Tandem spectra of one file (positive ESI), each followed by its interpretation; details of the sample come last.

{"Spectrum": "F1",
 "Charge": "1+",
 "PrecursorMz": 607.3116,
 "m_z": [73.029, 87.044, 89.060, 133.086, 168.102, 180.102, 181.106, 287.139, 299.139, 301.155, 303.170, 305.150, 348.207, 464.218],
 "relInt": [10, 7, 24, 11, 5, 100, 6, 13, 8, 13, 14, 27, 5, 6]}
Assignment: C33H43N4O7+; most likely C33H42N4O7 as [M+H]+. No structure assigned. Likely class: Tetrapyrroles and derivatives. RT 3.8 min.
Peak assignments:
73.029 C3H5O2+
87.044 C4H7O2+
168.102 C9H14NO2+
180.102 C10H14NO2+
287.139 C16H19N2O3+
299.139 C17H19N2O3+
301.155 C17H21N2O3+
303.170 C17H23N2O3+
305.150 C16H21N2O4+
348.207 C22H26N3O+
464.218 C26H30N3O5+

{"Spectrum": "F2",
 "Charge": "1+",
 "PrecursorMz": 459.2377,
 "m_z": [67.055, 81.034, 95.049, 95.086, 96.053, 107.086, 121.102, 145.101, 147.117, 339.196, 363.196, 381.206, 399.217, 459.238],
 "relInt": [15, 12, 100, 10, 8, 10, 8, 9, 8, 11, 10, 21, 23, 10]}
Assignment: Composition C26H35O7+; not identified further. RT 3.8 min.
Peak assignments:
67.055 C5H7+
81.034 C5H5O+
95.049 C6H7O+
95.086 C7H11+
107.086 C8H11+
121.102 C9H13+
145.101 C11H13+
147.117 C11H15+
339.196 C22H27O3+
363.196 C24H27O3+ (C2H8O4 lost)
381.206 C24H29O4+ (C2H6O3 lost)
399.217 C24H31O5+ (C2H4O2 lost)
459.238 C26H35O7+ precursor

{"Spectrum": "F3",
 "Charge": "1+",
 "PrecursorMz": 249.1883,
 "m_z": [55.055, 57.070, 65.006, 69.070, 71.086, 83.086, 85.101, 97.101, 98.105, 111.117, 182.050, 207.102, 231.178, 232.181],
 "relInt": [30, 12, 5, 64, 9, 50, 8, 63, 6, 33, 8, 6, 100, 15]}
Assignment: C13H29O2S+; most likely C13H28O2S as [M+H]+. No structure assigned. Likely class: Fatty Acyls. RT 3.8 min.
Peak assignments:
55.055 C4H7+
57.070 C4H9+
65.006 CH5OS+
69.070 C5H9+
71.086 C5H11+
83.086 C6H11+
85.101 C6H13+
97.101 C7H13+
111.117 C8H15+
231.178 C13H27OS+ (H2O lost)

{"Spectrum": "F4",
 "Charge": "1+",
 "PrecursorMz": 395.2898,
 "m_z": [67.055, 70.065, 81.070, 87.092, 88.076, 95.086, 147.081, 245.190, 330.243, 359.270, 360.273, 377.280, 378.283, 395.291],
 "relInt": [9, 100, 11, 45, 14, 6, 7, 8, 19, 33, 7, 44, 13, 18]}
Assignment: C22H39N2O4+; most likely C22H38N2O4 as [M+H]+. No structure assigned. RT 3.9 min.
Peak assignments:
67.055 C5H7+
70.065 C4H8N+
81.070 C6H9+
87.092 C4H11N2+
88.076 C4H10NO+
95.086 C7H11+
147.081 C10H11O+
245.190 C17H25O+
330.243 C21H32NO2+ (CH7NO2 lost)
359.270 C22H35N2O2+ (2 H2O lost)
377.280 C22H37N2O3+ (H2O lost)
395.291 C22H39N2O4+ precursor

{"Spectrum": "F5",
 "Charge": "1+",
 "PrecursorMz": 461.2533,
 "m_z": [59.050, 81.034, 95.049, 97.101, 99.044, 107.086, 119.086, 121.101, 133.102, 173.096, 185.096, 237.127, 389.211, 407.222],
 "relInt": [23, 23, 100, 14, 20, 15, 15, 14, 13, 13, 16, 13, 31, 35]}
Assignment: C26H37O7+; most likely C26H36O7 as [M+H]+. No structure assigned. RT 3.9 min.
Peak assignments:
59.050 C3H7O+
81.034 C5H5O+
95.049 C6H7O+
97.101 C7H13+
99.044 C5H7O2+
107.086 C8H11+
119.086 C9H11+
121.101 C9H13+
133.102 C10H13+
173.096 C12H13O+
185.096 C13H13O+
237.127 C17H17O+
389.211 C26H29O3+ (H8O4 lost)
407.222 C26H31O4+ (3 H2O lost)

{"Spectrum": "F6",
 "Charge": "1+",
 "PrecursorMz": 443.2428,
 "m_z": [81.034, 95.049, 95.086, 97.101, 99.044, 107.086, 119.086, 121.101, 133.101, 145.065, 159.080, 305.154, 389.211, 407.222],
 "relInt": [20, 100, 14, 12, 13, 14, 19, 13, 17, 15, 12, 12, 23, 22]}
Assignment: Composition C26H35O6+; not identified further. RT 3.9 min.
Peak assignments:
81.034 C5H5O+
95.049 C6H7O+
95.086 C7H11+
97.101 C7H13+
99.044 C5H7O2+
107.086 C8H11+
119.086 C9H11+
121.101 C9H13+
133.101 C10H13+
145.065 C10H9O+
159.080 C11H11O+
389.211 C26H29O3+ (3 H2O lost)
407.222 C26H31O4+ (2 H2O lost)

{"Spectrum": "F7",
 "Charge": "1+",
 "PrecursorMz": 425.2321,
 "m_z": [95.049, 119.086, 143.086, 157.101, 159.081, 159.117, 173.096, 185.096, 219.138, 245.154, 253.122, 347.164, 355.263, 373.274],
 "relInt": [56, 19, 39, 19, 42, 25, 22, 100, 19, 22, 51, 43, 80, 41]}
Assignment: Composition C26H33O5+; not identified further. RT 4.0 min.
Peak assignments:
95.049 C6H7O+
119.086 C9H11+
143.086 C11H11+
157.101 C12H13+
159.081 C11H11O+
159.117 C12H15+
173.096 C12H13O+
185.096 C13H13O+
219.138 C14H19O2+
245.154 C16H21O2+
253.122 C17H17O2+
347.164 C23H23O3+ (C3H10O2 lost)

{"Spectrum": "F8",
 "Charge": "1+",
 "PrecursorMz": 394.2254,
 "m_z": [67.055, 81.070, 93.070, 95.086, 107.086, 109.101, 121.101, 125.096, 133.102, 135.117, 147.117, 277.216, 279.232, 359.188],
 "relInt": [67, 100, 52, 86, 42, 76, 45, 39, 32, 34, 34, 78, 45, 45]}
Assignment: C18H36NO6S+; most likely C18H32O6S as [M+NH4]+. No structure assigned. Likely class: Fatty Acyls. RT 4.0 min.
Peak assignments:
67.055 C5H7+
81.070 C6H9+
93.070 C7H9+
95.086 C7H11+
107.086 C8H11+
109.101 C8H13+
121.101 C9H13+
125.096 C8H13O+
133.102 C10H13+
135.117 C10H15+
147.117 C11H15+
359.188 C18H31O5S+ (H2O + NH3 lost)

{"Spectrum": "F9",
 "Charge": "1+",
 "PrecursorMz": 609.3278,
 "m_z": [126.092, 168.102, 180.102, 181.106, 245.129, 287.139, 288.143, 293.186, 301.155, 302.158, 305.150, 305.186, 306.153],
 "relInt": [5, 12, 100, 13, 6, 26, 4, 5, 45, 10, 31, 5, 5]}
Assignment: Composition C33H45N4O7+; not identified further. Likely class: Tetrapyrroles and derivatives. RT 4.0 min.
Peak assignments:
126.092 C7H12NO+
168.102 C9H14NO2+
180.102 C10H14NO2+
245.129 C14H17N2O2+
287.139 C16H19N2O3+
293.186 C16H25N2O3+
301.155 C17H21N2O3+
305.150 C16H21N2O4+
305.186 C17H25N2O3+

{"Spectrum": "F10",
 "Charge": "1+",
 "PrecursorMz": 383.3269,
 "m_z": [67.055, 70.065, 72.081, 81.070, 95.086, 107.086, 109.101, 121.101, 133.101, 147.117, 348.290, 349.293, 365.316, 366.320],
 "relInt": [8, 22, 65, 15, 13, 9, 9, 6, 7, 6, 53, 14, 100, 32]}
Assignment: C22H43N2O3+; most likely C22H42N2O3 as [M+H]+. No structure assigned. RT 4.0 min.
Peak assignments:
67.055 C5H7+
70.065 C4H8N+
72.081 C4H10N+
81.070 C6H9+
95.086 C7H11+
107.086 C8H11+
109.101 C8H13+
121.101 C9H13+
133.101 C10H13+
147.117 C11H15+
348.290 C22H38NO2+ (H2O + NH3 lost)
365.316 C22H41N2O2+ (H2O lost)

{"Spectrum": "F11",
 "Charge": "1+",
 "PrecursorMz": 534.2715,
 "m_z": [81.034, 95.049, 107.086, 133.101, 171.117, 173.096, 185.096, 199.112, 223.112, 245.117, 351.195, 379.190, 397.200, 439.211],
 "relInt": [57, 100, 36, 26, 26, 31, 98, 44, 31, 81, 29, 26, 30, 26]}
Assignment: C28H40NO9+; most likely C28H36O9 as [M+NH4]+. No structure assigned. RT 4.1 min.
Peak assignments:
81.034 C5H5O+
95.049 C6H7O+
107.086 C8H11+
133.101 C10H13+
171.117 C13H15+
173.096 C12H13O+
185.096 C13H13O+
199.112 C14H15O+
223.112 C16H15O+
245.117 C15H17O3+
351.195 C23H27O3+
397.200 C24H29O5+
439.211 C26H31O6+ (C2H9NO3 lost)

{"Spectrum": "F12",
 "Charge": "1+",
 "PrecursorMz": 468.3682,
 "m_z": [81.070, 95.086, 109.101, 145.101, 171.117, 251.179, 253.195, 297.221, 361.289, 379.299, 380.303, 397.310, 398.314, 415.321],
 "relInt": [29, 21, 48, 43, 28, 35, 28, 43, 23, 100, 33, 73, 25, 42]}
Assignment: C27H50NO5+; most likely C27H46O5 as [M+NH4]+. No structure assigned. Likely class: Steroids and steroid derivatives. RT 4.1 min.
Peak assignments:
81.070 C6H9+
95.086 C7H11+
109.101 C8H13+
145.101 C11H13+
171.117 C13H15+
251.179 C19H23+
253.195 C19H25+
379.299 C27H39O+ (H11NO4 lost)
397.310 C27H41O2+ (H9NO3 lost)
415.321 C27H43O3+ (2 H2O + NH3 lost)

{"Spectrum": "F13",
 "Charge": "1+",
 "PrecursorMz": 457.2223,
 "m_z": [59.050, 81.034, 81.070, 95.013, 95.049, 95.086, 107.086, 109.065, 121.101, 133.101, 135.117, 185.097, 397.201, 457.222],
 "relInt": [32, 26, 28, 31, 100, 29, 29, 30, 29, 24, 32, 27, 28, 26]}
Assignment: Best ion formula, uncertain: C26H33O7+. RT 4.1 min.
Peak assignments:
59.050 C3H7O+
81.034 C5H5O+
81.070 C6H9+
95.013 C5H3O2+
95.049 C6H7O+
95.086 C7H11+
107.086 C8H11+
109.065 C7H9O+
121.101 C9H13+
133.101 C10H13+
135.117 C10H15+
185.097 C13H13O+
397.201 C24H29O5+ (C2H4O2 lost)
457.222 C26H33O7+ precursor

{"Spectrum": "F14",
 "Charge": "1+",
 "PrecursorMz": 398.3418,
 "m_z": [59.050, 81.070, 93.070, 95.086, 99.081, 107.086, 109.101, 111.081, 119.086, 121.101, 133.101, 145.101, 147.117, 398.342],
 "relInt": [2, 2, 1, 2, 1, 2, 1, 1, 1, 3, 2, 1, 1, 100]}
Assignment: Best ion formula, uncertain: C27H44NO+. RT 4.1 min.
Peak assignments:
59.050 C3H7O+
81.070 C6H9+
93.070 C7H9+
95.086 C7H11+
99.081 C6H11O+
107.086 C8H11+
109.101 C8H13+
111.081 C7H11O+
119.086 C9H11+
121.101 C9H13+
133.101 C10H13+
145.101 C11H13+
147.117 C11H15+
398.342 C27H44NO+ precursor

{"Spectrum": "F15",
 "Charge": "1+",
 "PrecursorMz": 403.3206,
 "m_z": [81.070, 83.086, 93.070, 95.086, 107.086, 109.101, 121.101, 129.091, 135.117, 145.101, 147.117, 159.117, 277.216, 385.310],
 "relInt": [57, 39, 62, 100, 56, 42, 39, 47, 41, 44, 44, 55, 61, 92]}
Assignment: Composition C26H43O3+; not identified further. Likely class: Steroids and steroid derivatives. RT 4.2 min.
Peak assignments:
81.070 C6H9+
83.086 C6H11+
93.070 C7H9+
95.086 C7H11+
107.086 C8H11+
109.101 C8H13+
121.101 C9H13+
129.091 C7H13O2+
135.117 C10H15+
145.101 C11H13+
147.117 C11H15+
159.117 C12H15+
277.216 C18H29O2+
385.310 C26H41O2+ (H2O lost)

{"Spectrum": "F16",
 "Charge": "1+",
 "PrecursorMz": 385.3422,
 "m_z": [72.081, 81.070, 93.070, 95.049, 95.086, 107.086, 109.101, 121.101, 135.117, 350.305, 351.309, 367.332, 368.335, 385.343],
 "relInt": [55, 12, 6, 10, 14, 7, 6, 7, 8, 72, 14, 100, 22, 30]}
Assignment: C22H45N2O3+; most likely C22H44N2O3 as [M+H]+. No structure assigned. RT 4.2 min.
Peak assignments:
72.081 C4H10N+
81.070 C6H9+
93.070 C7H9+
95.049 C6H7O+
95.086 C7H11+
107.086 C8H11+
109.101 C8H13+
121.101 C9H13+
135.117 C10H15+
350.305 C22H40NO2+ (H2O + NH3 lost)
367.332 C22H43N2O2+ (H2O lost)
385.343 C22H45N2O3+ precursor

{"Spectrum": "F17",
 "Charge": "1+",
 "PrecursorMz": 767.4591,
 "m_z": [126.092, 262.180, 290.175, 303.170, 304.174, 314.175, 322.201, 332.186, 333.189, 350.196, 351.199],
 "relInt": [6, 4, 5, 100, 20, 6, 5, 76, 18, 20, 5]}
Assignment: Not annotated. RT 4.2 min.

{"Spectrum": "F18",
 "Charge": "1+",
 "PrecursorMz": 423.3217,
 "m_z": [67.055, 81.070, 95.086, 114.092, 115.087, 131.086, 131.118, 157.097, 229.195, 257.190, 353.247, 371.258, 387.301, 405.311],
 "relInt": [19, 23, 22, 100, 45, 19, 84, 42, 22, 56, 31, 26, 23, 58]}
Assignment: C24H43N2O4+; most likely C24H42N2O4 as [M+H]+. No structure assigned. RT 4.2 min.
Peak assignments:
67.055 C5H7+
81.070 C6H9+
95.086 C7H11+
114.092 C6H12NO+
115.087 C5H11N2O+
131.086 C10H11+
131.118 C6H15N2O+
157.097 C7H13N2O2+
229.195 C17H25+
387.301 C24H39N2O2+ (2 H2O lost)
405.311 C24H41N2O3+ (H2O lost)

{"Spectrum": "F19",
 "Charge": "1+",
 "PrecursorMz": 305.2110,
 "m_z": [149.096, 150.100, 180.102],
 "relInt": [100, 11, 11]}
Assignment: C19H29O3+; most likely C19H28O3 as [M+H]+. No structure assigned. RT 4.2 min.
Peak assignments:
149.096 C10H13O+
Ranked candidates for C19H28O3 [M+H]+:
Cc1cc(C)c2c(c1C)OC(C)(CCCC(C)C(=O)O)CC2 (in silico): 15%
other: 85%

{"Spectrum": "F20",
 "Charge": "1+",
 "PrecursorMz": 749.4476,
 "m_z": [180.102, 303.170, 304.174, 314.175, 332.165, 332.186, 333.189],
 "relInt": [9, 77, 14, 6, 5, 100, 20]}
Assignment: Unassigned. RT 4.2 min.

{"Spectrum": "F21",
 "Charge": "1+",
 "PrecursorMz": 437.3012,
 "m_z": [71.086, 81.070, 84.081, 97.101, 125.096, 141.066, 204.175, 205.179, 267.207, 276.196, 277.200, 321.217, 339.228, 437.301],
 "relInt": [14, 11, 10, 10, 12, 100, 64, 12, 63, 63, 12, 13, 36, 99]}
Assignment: Best ion formula, uncertain: C24H41N2O5+. RT 4.2 min.
Peak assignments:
71.086 C5H11+
81.070 C6H9+
84.081 C5H10N+
97.101 C7H13+
125.096 C8H13O+
141.066 C6H9N2O2+
204.175 C14H22N+
267.207 C15H27N2O2+
276.196 C17H26NO2+
321.217 C18H29N2O3+
339.228 C18H31N2O4+ (C6H10O lost)
437.301 C24H41N2O5+ precursor

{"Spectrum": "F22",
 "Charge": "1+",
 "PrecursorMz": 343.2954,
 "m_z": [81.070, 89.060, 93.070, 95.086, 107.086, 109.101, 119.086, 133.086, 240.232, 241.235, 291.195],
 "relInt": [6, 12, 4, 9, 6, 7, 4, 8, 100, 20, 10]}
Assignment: Composition C19H39N2O3+; not identified further. RT 4.2 min.
Peak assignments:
81.070 C6H9+
93.070 C7H9+
95.086 C7H11+
107.086 C8H11+
109.101 C8H13+
119.086 C9H11+
240.232 C15H30NO+

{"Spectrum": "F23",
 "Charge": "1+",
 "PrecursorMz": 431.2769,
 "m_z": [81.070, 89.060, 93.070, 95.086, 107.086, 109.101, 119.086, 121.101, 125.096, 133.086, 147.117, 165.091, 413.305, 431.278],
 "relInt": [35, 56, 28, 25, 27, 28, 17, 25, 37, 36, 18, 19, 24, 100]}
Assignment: Composition C24H40NaO5+; not identified further. RT 4.3 min.
Peak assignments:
81.070 C6H9+
93.070 C7H9+
95.086 C7H11+
107.086 C8H11+
109.101 C8H13+
119.086 C9H11+
121.101 C9H13+
125.096 C8H13O+
147.117 C11H15+
165.091 C10H13O2+
431.278 C24H40NaO5+ precursor

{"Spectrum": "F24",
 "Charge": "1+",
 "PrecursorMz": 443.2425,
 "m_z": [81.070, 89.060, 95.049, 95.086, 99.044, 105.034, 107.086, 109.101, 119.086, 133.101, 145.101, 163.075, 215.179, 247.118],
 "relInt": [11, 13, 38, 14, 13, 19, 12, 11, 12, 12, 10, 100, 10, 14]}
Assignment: Composition C26H35O6+; not identified further. RT 4.3 min.
Peak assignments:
81.070 C6H9+
95.049 C6H7O+
95.086 C7H11+
99.044 C5H7O2+
105.034 C7H5O+
107.086 C8H11+
109.101 C8H13+
119.086 C9H11+
133.101 C10H13+
145.101 C11H13+
163.075 C10H11O2+
215.179 C16H23+
247.118 C11H19O6+

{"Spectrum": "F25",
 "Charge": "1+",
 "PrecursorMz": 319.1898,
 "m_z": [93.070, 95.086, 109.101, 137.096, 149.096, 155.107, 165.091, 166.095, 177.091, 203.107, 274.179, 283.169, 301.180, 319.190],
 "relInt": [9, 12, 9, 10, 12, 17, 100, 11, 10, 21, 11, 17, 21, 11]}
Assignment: Composition C19H27O4+; not identified further. RT 4.3 min.
Peak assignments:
93.070 C7H9+
95.086 C7H11+
109.101 C8H13+
137.096 C9H13O+
149.096 C10H13O+
155.107 C9H15O2+
165.091 C10H13O2+
177.091 C11H13O2+
203.107 C13H15O2+
283.169 C19H23O2+ (2 H2O lost)
301.180 C19H25O3+ (H2O lost)
319.190 C19H27O4+ precursor

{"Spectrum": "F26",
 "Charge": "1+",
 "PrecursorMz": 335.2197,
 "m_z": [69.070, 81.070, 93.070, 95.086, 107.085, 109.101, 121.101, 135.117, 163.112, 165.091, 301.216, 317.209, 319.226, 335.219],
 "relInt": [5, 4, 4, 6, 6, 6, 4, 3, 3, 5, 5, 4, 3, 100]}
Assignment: Composition C18H32NaO4+; not identified further. Another ion of the same compound would help confirm this. RT 4.3 min.
Peak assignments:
69.070 C5H9+
81.070 C6H9+
93.070 C7H9+
95.086 C7H11+
107.085 C8H11+
109.101 C8H13+
121.101 C9H13+
135.117 C10H15+
163.112 C11H15O+
165.091 C10H13O2+
317.209 C18H30NaO3+ (H2O lost)
335.219 C18H32NaO4+ precursor

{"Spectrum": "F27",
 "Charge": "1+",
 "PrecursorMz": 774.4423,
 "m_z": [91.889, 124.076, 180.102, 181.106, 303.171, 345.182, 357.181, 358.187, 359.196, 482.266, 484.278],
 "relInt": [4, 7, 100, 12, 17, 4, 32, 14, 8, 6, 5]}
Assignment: Unassigned. RT 4.3 min.

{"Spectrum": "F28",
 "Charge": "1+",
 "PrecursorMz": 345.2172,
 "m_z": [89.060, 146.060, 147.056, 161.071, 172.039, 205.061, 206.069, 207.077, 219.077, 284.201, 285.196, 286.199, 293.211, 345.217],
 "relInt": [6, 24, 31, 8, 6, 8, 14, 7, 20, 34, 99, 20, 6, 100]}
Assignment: C20H29N2O3+; most likely C20H28N2O3 as [M+H]+. No structure assigned. RT 4.4 min.
Peak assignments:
146.060 C9H8NO+
147.056 C8H7N2O+
161.071 C9H9N2O+
172.039 C10H6NO2+
205.061 C10H9N2O3+
206.069 C10H10N2O3+•
207.077 C10H11N2O3+
219.077 C11H11N2O3+
284.201 C19H26NO+ (CH3NO2 lost)
285.196 C18H25N2O+ (C2H4O2 lost)
345.217 C20H29N2O3+ precursor

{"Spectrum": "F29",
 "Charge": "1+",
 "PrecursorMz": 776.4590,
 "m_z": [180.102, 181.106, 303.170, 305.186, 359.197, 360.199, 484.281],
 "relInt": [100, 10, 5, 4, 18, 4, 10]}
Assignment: Unassigned. RT 4.4 min.

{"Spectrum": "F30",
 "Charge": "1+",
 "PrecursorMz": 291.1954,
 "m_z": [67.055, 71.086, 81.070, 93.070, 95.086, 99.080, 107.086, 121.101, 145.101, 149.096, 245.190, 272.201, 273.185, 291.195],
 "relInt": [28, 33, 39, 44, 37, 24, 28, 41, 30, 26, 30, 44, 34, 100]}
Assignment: Composition C18H27O3+; not identified further. RT 4.4 min.
Peak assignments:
67.055 C5H7+
71.086 C5H11+
81.070 C6H9+
93.070 C7H9+
95.086 C7H11+
99.080 C6H11O+
107.086 C8H11+
121.101 C9H13+
145.101 C11H13+
149.096 C10H13O+
245.190 C17H25O+ (CH2O2 lost)
273.185 C18H25O2+ (H2O lost)
291.195 C18H27O3+ precursor

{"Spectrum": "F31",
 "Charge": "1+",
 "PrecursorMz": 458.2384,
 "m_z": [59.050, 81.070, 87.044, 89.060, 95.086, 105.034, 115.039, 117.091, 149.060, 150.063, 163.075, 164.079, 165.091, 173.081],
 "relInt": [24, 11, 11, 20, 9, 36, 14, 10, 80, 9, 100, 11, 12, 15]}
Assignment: C22H36NO9+; most likely C22H32O9 as [M+NH4]+. No structure assigned. Likely class: Benzene and substituted derivatives. RT 4.5 min.
Peak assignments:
59.050 C3H7O+
81.070 C6H9+
87.044 C4H7O2+
89.060 C4H9O2+
95.086 C7H11+
105.034 C7H5O+
115.039 C5H7O3+
117.091 C6H13O2+
149.060 C9H9O2+
163.075 C10H11O2+
165.091 C10H13O2+
173.081 C8H13O4+

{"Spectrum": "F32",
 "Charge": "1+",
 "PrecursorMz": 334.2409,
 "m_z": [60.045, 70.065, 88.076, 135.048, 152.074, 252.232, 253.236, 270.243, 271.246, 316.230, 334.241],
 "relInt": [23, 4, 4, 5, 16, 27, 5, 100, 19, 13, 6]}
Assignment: C17H36NO3S+; most likely C17H35NO3S as [M+H]+. No structure assigned. RT 4.5 min.
Peak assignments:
60.045 C2H6NO+
70.065 C4H8N+
88.076 C4H10NO+
135.048 C5H11O2S+
152.074 C5H14NO2S+
252.232 C16H30NO+ (CH6O2S lost)
270.243 C16H32NO2+ (CH4OS lost)
316.230 C17H34NO2S+ (H2O lost)
334.241 C17H36NO3S+ precursor
Ranked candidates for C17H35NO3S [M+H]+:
CCCCCCCCCCCC(=O)NC(CO)CCS(C)=O (in silico): 19%
other: 81%

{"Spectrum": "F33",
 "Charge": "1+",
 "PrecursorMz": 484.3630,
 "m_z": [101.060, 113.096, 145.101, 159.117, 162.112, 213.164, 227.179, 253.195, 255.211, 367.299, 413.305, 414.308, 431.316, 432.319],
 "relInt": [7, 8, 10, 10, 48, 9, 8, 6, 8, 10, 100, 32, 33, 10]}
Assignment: Composition C27H50NO6+; not identified further. Likely class: Steroids and steroid derivatives. RT 4.5 min.
Peak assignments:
101.060 C5H9O2+
113.096 C7H13O+
145.101 C11H13+
159.117 C12H15+
162.112 C7H16NO3+
213.164 C16H21+
227.179 C17H23+
253.195 C19H25+
255.211 C19H27+
367.299 C26H39O+
413.305 C27H41O3+ (H9NO3 lost)
431.316 C27H43O4+ (2 H2O + NH3 lost)

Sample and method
Source: Homo sapiens
MS platform: Q Exactive
Study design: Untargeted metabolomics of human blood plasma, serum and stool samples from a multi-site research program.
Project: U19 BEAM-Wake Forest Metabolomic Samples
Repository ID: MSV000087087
